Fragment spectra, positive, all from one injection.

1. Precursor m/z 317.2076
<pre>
  69.0689 [3]
  83.0853 [5] = C6H11+
  90.0548 [38] = C3H8NO2+
  101.0713 [8] = C4H9N2O+
  147.0761 [36] = C5H11N2O3+
  182.1535 [16] = C11H20NO+
  200.1641 [21] = C11H22NO2+
  228.1592 [100] = C12H22NO3+
  317.2056 [6] = C15H29N2O5+ precursor
</pre>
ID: Likely formula C15H28N2O5 ([M+H]+, ion C15H29N2O5+). Likely class: Carboxylic acids and derivatives. (p = 0.97). It comes off at 423 s.
Candidates for C15H28N2O5 [M+H]+, with the chance of each: CCCCCCCC(O)CC(=O)NCC(=O)NC(C)C(=O)O (in silico), p=0.21; none of these, p=0.79

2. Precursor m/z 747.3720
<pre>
  70.0642 [37] = C4H8N+
  86.0958 [24] = C5H12N+
  116.0703 [14] = C5H10NO2+
  136.0750 [7] = C8H10NO+
  233.1277 [100] = C13H17N2O2+
  261.1226 [29] = C14H17N2O3+
  279.1344 [12]
  376.1856 [48] = C19H26N3O5+
  632.3048 [33]
  747.3686 [31] = C39H51N6O9+ precursor
</pre>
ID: Likely formula C39H50N6O9 ([M+H]+, ion C39H51N6O9+). Likely class: Polypeptides. (p = 0.96). It comes off at 425 s.
Candidates for C39H50N6O9 [M+H]+, with the chance of each: CC(C)CC(NC(=O)C(Cc1ccccc1)NC(=O)C1CCC(=O)N1)C(=O)N1CCCC1C(=O)NC(Cc1ccc(O)cc1)C(=O)N1CCCC1C(=O)O (in silico), p=0.18; none of these, p=0.82

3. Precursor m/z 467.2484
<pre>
  84.0809 [3] = C5H10N+
  268.0905 [15] = C9H15N3NaO5+
  396.2096 [42] = C17H31N3NaO6+
  467.2465 [100] = C20H36N4NaO7+ precursor
</pre>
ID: Likely formula C20H36N4O7 ([M+Na]+, ion C20H36N4NaO7+). Likely class: Polypeptides. Another ion of the same compound would help confirm this. (p = 0.91). It comes off at 423 s.

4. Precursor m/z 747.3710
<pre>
  70.0644 [38] = C4H8N+
  86.0958 [25] = C5H12N+
  116.0701 [14] = C5H10NO2+
  136.0748 [7] = C8H10NO+
  233.1281 [100] = C13H17N2O2+
  261.1228 [25] = C14H17N2O3+
  301.2486 [19] = C16H33N2O3+
  376.1853 [45]
  632.3041 [33]
  747.3666 [31] = C39H51N6O9+ precursor
</pre>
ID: Likely formula C39H50N6O9 ([M+H]+, ion C39H51N6O9+). Likely class: Polypeptides. (p = 0.94). It comes off at 427 s.
Candidates for C39H50N6O9 [M+H]+, with the chance of each: CC(C)CC(NC(=O)C(Cc1ccccc1)NC(=O)C1CCC(=O)N1)C(=O)N1CCCC1C(=O)NC(Cc1ccc(O)cc1)C(=O)N1CCCC1C(=O)O (in silico), p=0.10; none of these, p=0.90

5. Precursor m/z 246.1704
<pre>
  69.0691 [22] = C5H9+
  76.0385 [93] = C2H6NO2+
  83.0848 [22] = C6H11+
  93.0693 [21] = C7H9+
  97.0643 [25] = C6H9O+
  107.0850 [19] = C8H11+
  135.1163 [61] = C10H15+
  153.1269 [55] = C10H17O+
  228.1588 [100] = C12H22NO3+
  246.1694 [18] = C12H24NO4+ precursor
</pre>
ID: Putatively 3-hydroxydecanoyl glycine (C12H23NO4, [M+H]+): CCCCCCCC(O)CC(=O)NCC(=O)O Stereochemistry is not determined. It comes off at 425 s.

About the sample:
Organism: Burkholderia thailandensis
Mass spectrometer: impact II
Preparation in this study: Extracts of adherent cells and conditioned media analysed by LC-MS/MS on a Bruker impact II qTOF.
Material: bacterial culture extract
Strain: E264
Dataset: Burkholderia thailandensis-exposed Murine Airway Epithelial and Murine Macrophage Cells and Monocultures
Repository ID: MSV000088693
